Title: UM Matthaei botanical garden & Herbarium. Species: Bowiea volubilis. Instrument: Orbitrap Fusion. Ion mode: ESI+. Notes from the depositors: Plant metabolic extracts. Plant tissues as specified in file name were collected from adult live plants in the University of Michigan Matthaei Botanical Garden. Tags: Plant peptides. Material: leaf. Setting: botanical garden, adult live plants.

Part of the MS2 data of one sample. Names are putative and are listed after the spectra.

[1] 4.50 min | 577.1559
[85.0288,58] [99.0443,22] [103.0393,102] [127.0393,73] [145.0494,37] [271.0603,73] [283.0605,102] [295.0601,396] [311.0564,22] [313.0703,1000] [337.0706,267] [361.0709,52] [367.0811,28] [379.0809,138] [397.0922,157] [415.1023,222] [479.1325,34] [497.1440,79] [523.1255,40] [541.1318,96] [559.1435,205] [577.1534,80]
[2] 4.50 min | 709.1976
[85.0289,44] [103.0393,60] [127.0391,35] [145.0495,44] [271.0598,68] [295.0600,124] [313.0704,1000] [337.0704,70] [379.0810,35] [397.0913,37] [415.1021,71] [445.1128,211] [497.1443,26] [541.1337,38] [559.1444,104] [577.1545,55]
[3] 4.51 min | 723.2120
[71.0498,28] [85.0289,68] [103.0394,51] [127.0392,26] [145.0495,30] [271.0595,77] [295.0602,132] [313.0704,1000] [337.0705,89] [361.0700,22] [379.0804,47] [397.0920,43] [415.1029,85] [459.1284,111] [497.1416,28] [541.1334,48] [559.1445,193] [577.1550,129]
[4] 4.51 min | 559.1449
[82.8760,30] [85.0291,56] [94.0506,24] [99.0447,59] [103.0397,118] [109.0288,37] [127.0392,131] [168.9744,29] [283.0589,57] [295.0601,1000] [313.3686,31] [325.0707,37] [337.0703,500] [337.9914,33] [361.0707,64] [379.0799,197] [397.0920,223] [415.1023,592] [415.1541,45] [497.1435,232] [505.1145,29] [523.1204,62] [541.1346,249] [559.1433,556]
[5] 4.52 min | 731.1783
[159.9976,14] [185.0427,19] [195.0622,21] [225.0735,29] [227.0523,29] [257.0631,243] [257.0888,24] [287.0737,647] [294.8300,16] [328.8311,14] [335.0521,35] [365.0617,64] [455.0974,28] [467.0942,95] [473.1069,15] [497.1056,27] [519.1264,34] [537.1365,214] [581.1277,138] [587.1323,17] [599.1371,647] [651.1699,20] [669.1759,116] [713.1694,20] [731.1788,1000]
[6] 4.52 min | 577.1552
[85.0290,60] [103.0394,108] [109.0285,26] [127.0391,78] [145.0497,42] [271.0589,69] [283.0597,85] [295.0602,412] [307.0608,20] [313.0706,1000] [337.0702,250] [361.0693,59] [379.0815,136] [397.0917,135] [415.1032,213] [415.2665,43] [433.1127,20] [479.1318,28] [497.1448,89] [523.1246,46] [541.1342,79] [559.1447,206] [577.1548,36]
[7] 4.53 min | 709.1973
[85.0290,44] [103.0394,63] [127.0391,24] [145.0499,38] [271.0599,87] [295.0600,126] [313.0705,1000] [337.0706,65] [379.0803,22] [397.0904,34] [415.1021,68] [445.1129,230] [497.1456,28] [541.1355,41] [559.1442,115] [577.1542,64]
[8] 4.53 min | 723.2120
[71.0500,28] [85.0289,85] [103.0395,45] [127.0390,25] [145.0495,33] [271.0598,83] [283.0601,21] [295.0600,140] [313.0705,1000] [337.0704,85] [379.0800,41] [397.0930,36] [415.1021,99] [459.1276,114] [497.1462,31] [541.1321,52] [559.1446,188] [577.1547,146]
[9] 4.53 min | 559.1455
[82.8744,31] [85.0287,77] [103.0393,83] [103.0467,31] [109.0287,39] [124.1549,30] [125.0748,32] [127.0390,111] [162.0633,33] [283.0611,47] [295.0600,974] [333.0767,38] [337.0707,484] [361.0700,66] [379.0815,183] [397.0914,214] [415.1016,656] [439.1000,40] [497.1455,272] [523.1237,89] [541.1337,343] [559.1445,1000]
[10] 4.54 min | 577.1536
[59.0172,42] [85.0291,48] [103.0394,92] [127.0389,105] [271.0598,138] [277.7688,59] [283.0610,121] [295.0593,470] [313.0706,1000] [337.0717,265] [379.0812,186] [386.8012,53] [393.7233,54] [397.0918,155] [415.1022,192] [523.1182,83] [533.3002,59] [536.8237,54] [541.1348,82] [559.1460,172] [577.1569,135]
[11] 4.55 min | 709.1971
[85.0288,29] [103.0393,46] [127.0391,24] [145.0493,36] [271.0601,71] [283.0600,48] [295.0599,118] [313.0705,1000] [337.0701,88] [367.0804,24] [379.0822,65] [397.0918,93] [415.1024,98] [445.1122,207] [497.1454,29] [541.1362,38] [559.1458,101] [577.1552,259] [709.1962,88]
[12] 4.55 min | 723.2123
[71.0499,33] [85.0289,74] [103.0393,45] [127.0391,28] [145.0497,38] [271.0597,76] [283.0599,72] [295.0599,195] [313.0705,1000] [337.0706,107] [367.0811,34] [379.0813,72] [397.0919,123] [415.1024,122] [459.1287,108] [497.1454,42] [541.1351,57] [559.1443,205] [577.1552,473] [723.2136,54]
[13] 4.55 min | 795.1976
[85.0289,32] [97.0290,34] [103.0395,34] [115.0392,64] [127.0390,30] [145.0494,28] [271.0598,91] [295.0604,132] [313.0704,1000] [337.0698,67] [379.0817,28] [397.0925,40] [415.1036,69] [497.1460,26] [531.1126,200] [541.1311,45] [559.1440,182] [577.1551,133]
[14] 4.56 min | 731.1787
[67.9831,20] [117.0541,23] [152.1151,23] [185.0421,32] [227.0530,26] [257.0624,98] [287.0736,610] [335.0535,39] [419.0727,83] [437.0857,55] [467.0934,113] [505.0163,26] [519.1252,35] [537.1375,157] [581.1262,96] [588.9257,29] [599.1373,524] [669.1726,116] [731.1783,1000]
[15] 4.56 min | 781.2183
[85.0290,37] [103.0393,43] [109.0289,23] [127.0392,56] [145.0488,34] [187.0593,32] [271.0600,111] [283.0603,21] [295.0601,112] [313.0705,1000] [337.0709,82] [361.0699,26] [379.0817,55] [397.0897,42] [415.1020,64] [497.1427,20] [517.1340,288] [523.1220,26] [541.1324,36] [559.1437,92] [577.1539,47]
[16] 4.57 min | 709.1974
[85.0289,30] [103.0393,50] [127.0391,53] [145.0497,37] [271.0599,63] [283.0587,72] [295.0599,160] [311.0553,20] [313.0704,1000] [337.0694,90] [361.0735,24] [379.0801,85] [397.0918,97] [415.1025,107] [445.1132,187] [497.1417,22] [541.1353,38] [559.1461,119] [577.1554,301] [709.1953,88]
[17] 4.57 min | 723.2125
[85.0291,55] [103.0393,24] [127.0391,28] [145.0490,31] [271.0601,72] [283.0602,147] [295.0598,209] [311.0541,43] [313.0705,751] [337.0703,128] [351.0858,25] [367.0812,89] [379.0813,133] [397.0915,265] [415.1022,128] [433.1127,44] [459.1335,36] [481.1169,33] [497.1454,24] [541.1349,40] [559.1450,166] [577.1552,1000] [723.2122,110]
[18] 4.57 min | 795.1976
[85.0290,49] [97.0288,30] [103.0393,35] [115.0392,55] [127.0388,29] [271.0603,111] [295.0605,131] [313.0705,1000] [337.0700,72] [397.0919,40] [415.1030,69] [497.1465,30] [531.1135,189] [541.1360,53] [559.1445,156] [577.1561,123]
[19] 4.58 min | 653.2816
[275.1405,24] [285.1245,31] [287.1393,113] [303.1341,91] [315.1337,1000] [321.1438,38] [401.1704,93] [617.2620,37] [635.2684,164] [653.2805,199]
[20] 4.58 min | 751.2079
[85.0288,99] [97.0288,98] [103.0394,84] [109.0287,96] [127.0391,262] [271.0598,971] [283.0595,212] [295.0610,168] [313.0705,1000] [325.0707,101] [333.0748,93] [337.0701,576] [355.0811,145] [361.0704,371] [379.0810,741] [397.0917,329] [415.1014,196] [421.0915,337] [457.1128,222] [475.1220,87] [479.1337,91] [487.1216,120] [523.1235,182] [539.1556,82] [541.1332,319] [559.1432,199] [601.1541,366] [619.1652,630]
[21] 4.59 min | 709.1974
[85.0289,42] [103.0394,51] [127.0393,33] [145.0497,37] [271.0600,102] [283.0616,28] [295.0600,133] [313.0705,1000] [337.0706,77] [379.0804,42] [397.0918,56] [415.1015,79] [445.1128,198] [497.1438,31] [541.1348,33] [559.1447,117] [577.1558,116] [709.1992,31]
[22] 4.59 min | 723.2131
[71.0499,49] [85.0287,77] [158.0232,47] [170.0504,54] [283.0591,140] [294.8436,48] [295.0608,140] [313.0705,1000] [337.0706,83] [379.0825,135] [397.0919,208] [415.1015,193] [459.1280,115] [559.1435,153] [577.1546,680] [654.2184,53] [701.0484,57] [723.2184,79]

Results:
1 (577.1559): Composition C27H29O14+; not identified further. Likely class: Flavonoids. (p = 1.00).
Fragment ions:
- 85.0288 = C4H5O2+
- 103.0393 = C4H7O3+
- 127.0393 = C6H7O3+
- 271.0603 = C15H11O5+
- 283.0605 = C16H11O5+
- 295.0601 = C17H11O5+
- 313.0703 = C17H13O6+
- 337.0706 = C19H13O6+
- 379.0809 = C21H15O7+
- 397.0922 = C21H17O8+
- 415.1023 = C21H19O9+
- 497.1440 = C26H25O10+
- 541.1318 = C27H25O12+
- 559.1435 = C27H27O13+
- 577.1534 = C27H29O14+ (precursor)
2 (709.1976): Likely formula C32H36O18 ([M+H]+, ion C32H37O18+). Likely class: Flavonoids.
Fragment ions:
- 85.0289 = C4H5O2+
- 103.0393 = C4H7O3+
- 145.0495 = C6H9O4+
- 271.0598 = C15H11O5+
- 295.0600 = C17H11O5+
- 313.0704 = C17H13O6+
- 337.0704 = C19H13O6+
- 415.1021 = C21H19O9+
- 445.1128 = C22H21O10+
- 559.1444 = C27H27O13+
- 577.1545 = C27H29O14+
3 (723.2120): Likely formula C33H38O18 ([M+H]+, ion C33H39O18+). Likely class: Flavonoids. (p = 0.99).
Fragment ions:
- 85.0289 = C4H5O2+
- 103.0394 = C4H7O3+
- 271.0595 = C15H11O5+
- 295.0602 = C17H11O5+
- 313.0704 = C17H13O6+
- 337.0705 = C19H13O6+
- 379.0804 = C21H15O7+
- 397.0920 = C21H17O8+
- 415.1029 = C21H19O9+
- 459.1284 = C23H23O10+
- 541.1334 = C27H25O12+
- 559.1445 = C27H27O13+
- 577.1550 = C27H29O14+
4 (559.1449): Composition C27H27O13+; not identified further. Likely class: Flavonoids.
Fragment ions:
- 85.0291 = C4H5O2+
- 99.0447 = C5H7O2+
- 103.0397 = C4H7O3+
- 127.0392 = C6H7O3+
- 283.0589 = C16H11O5+
- 295.0601 = C17H11O5+
- 337.0703 = C19H13O6+
- 361.0707 = C21H13O6+
- 379.0799 = C21H15O7+
- 397.0920 = C21H17O8+
- 415.1023 = C21H19O9+
- 497.1435 = C26H25O10+
- 541.1346 = C27H25O12+
- 559.1433 = C27H27O13+ (precursor)
5 (731.1783): Likely formula C32H36O18 ([M+Na]+, ion C32H36NaO18+). Likely class: Flavonoids. (p = 1.00).
Fragment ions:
- 225.0735 = C9H14NaO5+
- 227.0523 = C8H12NaO6+
- 257.0631 = C9H14NaO7+
- 287.0737 = C10H16NaO8+
- 335.0521 = C17H12NaO6+
- 467.0942 = C22H20NaO10+
- 497.1056 = C23H22NaO11+
- 519.1264 = C26H24NaO10+
- 537.1365 = C26H26NaO11+
- 599.1371 = C27H28NaO14+
- 731.1788 = C32H36NaO18+ (precursor)
6 (577.1552): Composition C27H29O14+; not identified further. Likely class: Flavonoids. (p = 1.00).
Fragment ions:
- 85.0290 = C4H5O2+
- 103.0394 = C4H7O3+
- 127.0391 = C6H7O3+
- 145.0497 = C6H9O4+
- 283.0597 = C16H11O5+
- 295.0602 = C17H11O5+
- 313.0706 = C17H13O6+
- 337.0702 = C19H13O6+
- 379.0815 = C21H15O7+
- 397.0917 = C21H17O8+
- 415.1032 = C21H19O9+
- 497.1448 = C26H25O10+
- 523.1246 = C27H23O11+
- 541.1342 = C27H25O12+
- 559.1447 = C27H27O13+
- 577.1548 = C27H29O14+ (precursor)
7 (709.1973): Likely formula C32H36O18 ([M+H]+, ion C32H37O18+). Likely class: Flavonoids.
Fragment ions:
- 85.0290 = C4H5O2+
- 103.0394 = C4H7O3+
- 271.0599 = C15H11O5+
- 295.0600 = C17H11O5+
- 313.0705 = C17H13O6+
- 337.0706 = C19H13O6+
- 415.1021 = C21H19O9+
- 445.1129 = C22H21O10+
- 541.1355 = C27H25O12+
- 559.1442 = C27H27O13+
- 577.1542 = C27H29O14+
8 (723.2120): Likely formula C33H38O18 ([M+H]+, ion C33H39O18+). Likely class: Flavonoids.
Fragment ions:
- 85.0289 = C4H5O2+
- 103.0395 = C4H7O3+
- 271.0598 = C15H11O5+
- 295.0600 = C17H11O5+
- 313.0705 = C17H13O6+
- 337.0704 = C19H13O6+
- 379.0800 = C21H15O7+
- 415.1021 = C21H19O9+
- 459.1276 = C23H23O10+
- 541.1321 = C27H25O12+
- 559.1446 = C27H27O13+
- 577.1547 = C27H29O14+
9 (559.1455): Composition C27H27O13+; not identified further. Likely class: Flavonoids.
Chance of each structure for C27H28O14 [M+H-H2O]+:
- Vitexin 6''-(3-hydroxy-3-methylglutarate), CC(O)(CC(=O)O)CC(=O)OCC1OC(c2c(O)cc(O)c3c(=O)cc(-c4ccc(O)cc4)oc23)C(O)C(O)C1O, p=21%
- something else, p=79%
Fragment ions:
- 85.0287 = C4H5O2+
- 103.0393 = C4H7O3+
- 109.0287 = C6H5O2+
- 127.0390 = C6H7O3+
- 283.0611 = C16H11O5+
- 295.0600 = C17H11O5+
- 337.0707 = C19H13O6+
- 361.0700 = C21H13O6+
- 379.0815 = C21H15O7+
- 397.0914 = C21H17O8+
- 415.1016 = C21H19O9+
- 497.1455 = C26H25O10+
- 523.1237 = C27H23O11+
- 541.1337 = C27H25O12+
- 559.1445 = C27H27O13+ (precursor)
10 (577.1536): Composition C27H29O14+; not identified further. Likely class: Flavonoids.
Fragment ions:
- 85.0291 = C4H5O2+
- 103.0394 = C4H7O3+
- 127.0389 = C6H7O3+
- 271.0598 = C15H11O5+
- 283.0610 = C16H11O5+
- 295.0593 = C17H11O5+
- 313.0706 = C17H13O6+
- 337.0717 = C19H13O6+
- 379.0812 = C21H15O7+
- 397.0918 = C21H17O8+
- 415.1022 = C21H19O9+
- 541.1348 = C27H25O12+
- 559.1460 = C27H27O13+
- 577.1569 = C27H29O14+ (precursor)
11 (709.1971): Likely formula C32H36O18 ([M+H]+, ion C32H37O18+). Likely class: Flavonoids. (p = 0.99).
Fragment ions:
- 103.0393 = C4H7O3+
- 271.0601 = C15H11O5+
- 283.0600 = C16H11O5+
- 295.0599 = C17H11O5+
- 313.0705 = C17H13O6+
- 337.0701 = C19H13O6+
- 379.0822 = C21H15O7+
- 397.0918 = C21H17O8+
- 415.1024 = C21H19O9+
- 445.1122 = C22H21O10+
- 559.1458 = C27H27O13+
- 577.1552 = C27H29O14+
- 709.1962 = C32H37O18+ (precursor)
12 (723.2123): Composition C33H39O18+; not identified further. Likely class: Flavonoids. (p = 0.99).
Fragment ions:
- 85.0289 = C4H5O2+
- 103.0393 = C4H7O3+
- 271.0597 = C15H11O5+
- 283.0599 = C16H11O5+
- 295.0599 = C17H11O5+
- 313.0705 = C17H13O6+
- 337.0706 = C19H13O6+
- 379.0813 = C21H15O7+
- 397.0919 = C21H17O8+
- 415.1024 = C21H19O9+
- 459.1287 = C23H23O10+
- 497.1454 = C26H25O10+
- 541.1351 = C27H25O12+
- 559.1443 = C27H27O13+
- 577.1552 = C27H29O14+
- 723.2136 = C33H39O18+ (precursor)
13 (795.1976): Likely formula C35H38O21 ([M+H]+, ion C35H39O21+). Likely class: Flavonoids. (p = 0.92).
Fragment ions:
- 115.0392 = C5H7O3+
- 271.0598 = C15H11O5+
- 295.0604 = C17H11O5+
- 313.0704 = C17H13O6+
- 337.0698 = C19H13O6+
- 415.1036 = C21H19O9+
- 531.1126 = C25H23O13+
- 559.1440 = C27H27O13+
- 577.1551 = C27H29O14+
14 (731.1787): Likely formula C32H36O18 ([M+Na]+, ion C32H36NaO18+). Likely class: Flavonoids.
Fragment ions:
- 185.0421 = C6H10NaO5+
- 227.0530 = C8H12NaO6+
- 257.0624 = C9H14NaO7+
- 287.0736 = C10H16NaO8+
- 335.0535 = C17H12NaO6+
- 419.0727 = C21H16NaO8+
- 467.0934 = C22H20NaO10+
- 519.1252 = C26H24NaO10+
- 581.1262 = C27H26NaO13+
- 599.1373 = C27H28NaO14+
- 731.1783 = C32H36NaO18+ (precursor)
15 (781.2183): Likely formula C35H40O20 ([M+H]+, ion C35H41O20+). Likely class: Flavonoids. (p = 0.99).
Chance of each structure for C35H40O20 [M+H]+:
- CC(=O)OCC1OC(OC2C(c3c(O)cc(O)c4c(=O)cc(-c5ccc(O)cc5)oc34)OC(COC(=O)CC(C)(O)CC(=O)O)C(O)C2O)C(O)C(O)C1O (in silico), p=11%
- something else, p=89%
Fragment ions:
- 103.0393 = C4H7O3+
- 127.0392 = C6H7O3+
- 271.0600 = C15H11O5+
- 295.0601 = C17H11O5+
- 313.0705 = C17H13O6+
- 337.0709 = C19H13O6+
- 379.0817 = C21H15O7+
- 415.1020 = C21H19O9+
- 517.1340 = C25H25O12+
- 559.1437 = C27H27O13+
- 577.1539 = C27H29O14+
16 (709.1974): Likely formula C32H36O18 ([M+H]+, ion C32H37O18+). Likely class: Flavonoids.
Fragment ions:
- 103.0393 = C4H7O3+
- 127.0391 = C6H7O3+
- 271.0599 = C15H11O5+
- 295.0599 = C17H11O5+
- 313.0704 = C17H13O6+
- 337.0694 = C19H13O6+
- 379.0801 = C21H15O7+
- 397.0918 = C21H17O8+
- 415.1025 = C21H19O9+
- 445.1132 = C22H21O10+
- 559.1461 = C27H27O13+
- 577.1554 = C27H29O14+
- 709.1953 = C32H37O18+ (precursor)
17 (723.2125): Level 3: related to the [M+H]+ ion of a known compound, CC1OC(OC2C(c3c(O)cc(OC4OC(CO)C(O)C(O)C4O)c4c(=O)cc(-c5ccc(O)cc5)oc34)OC(CO)C(O)C2O)C(O)C(O)C1O, with -H2O (-18.0106 Da). That gives C33H39O18+. The link is tentative.
Fragment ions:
- 85.0291 = C4H5O2+
- 127.0391 = C6H7O3+
- 271.0601 = C15H11O5+
- 283.0602 = C16H11O5+
- 295.0598 = C17H11O5+
- 311.0541 = C17H11O6+
- 313.0705 = C17H13O6+
- 337.0703 = C19H13O6+
- 351.0858 = C20H15O6+
- 367.0812 = C20H15O7+
- 379.0813 = C21H15O7+
- 397.0915 = C21H17O8+
- 415.1022 = C21H19O9+
- 433.1127 = C21H21O10+
- 559.1450 = C27H27O13+
- 577.1552 = C27H29O14+
- 723.2122 = C33H39O18+ (precursor)
18 (795.1976): Likely formula C35H38O21 ([M+H]+, ion C35H39O21+). Likely class: Flavonoids. (p = 0.92).
Fragment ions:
- 85.0290 = C4H5O2+
- 115.0392 = C5H7O3+
- 271.0603 = C15H11O5+
- 295.0605 = C17H11O5+
- 313.0705 = C17H13O6+
- 337.0700 = C19H13O6+
- 397.0919 = C21H17O8+
- 415.1030 = C21H19O9+
- 531.1135 = C25H23O13+
- 541.1360 = C27H25O12+
- 559.1445 = C27H27O13+
- 577.1561 = C27H29O14+
19 (653.2816): Likely formula C33H40N4O10 ([M+H]+, ion C33H41N4O10+). Likely class: Tetrapyrroles and derivatives.
Fragment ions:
- 287.1393 = C16H19N2O3+
- 303.1341 = C16H19N2O4+
- 315.1337 = C17H19N2O4+
- 401.1704 = C21H25N2O6+
- 635.2684 = C33H39N4O9+
- 653.2805 = C33H41N4O10+ (precursor)
20 (751.2079): Likely formula C34H38O19 ([M+H]+, ion C34H39O19+). Likely class: Flavonoids. (p = 0.93).
Fragment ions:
- 85.0288 = C4H5O2+
- 97.0288 = C5H5O2+
- 103.0394 = C4H7O3+
- 109.0287 = C6H5O2+
- 127.0391 = C6H7O3+
- 271.0598 = C15H11O5+
- 283.0595 = C16H11O5+
- 295.0610 = C17H11O5+
- 313.0705 = C17H13O6+
- 325.0707 = C18H13O6+
- 333.0748 = C20H13O5+
- 337.0701 = C19H13O6+
- 355.0811 = C19H15O7+
- 361.0704 = C21H13O6+
- 379.0810 = C21H15O7+
- 397.0917 = C21H17O8+
- 415.1014 = C21H19O9+
- 421.0915 = C23H17O8+
- 457.1128 = C23H21O10+
- 475.1220 = C23H23O11+
- 479.1337 = C26H23O9+
- 487.1216 = C24H23O11+
- 523.1235 = C27H23O11+
- 539.1556 = C28H27O11+
- 541.1332 = C27H25O12+
- 559.1432 = C27H27O13+
- 601.1541 = C29H29O14+
- 619.1652 = C29H31O15+
21 (709.1974): Likely formula C32H36O18 ([M+H]+, ion C32H37O18+). Likely class: Flavonoids.
Fragment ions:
- 85.0289 = C4H5O2+
- 103.0394 = C4H7O3+
- 271.0600 = C15H11O5+
- 295.0600 = C17H11O5+
- 313.0705 = C17H13O6+
- 337.0706 = C19H13O6+
- 379.0804 = C21H15O7+
- 397.0918 = C21H17O8+
- 415.1015 = C21H19O9+
- 445.1128 = C22H21O10+
- 559.1447 = C27H27O13+
- 577.1558 = C27H29O14+
- 709.1992 = C32H37O18+ (precursor)
22 (723.2131): Composition C33H39O18+; not identified further. Likely class: Flavonoids.
Fragment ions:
- 71.0499 = C4H7O+
- 85.0287 = C4H5O2+
- 283.0591 = C16H11O5+
- 295.0608 = C17H11O5+
- 313.0705 = C17H13O6+
- 337.0706 = C19H13O6+
- 379.0825 = C21H15O7+
- 397.0919 = C21H17O8+
- 415.1015 = C21H19O9+
- 459.1280 = C23H23O10+
- 559.1435 = C27H27O13+
- 577.1546 = C27H29O14+
- 723.2184 = C33H39O18+ (precursor)
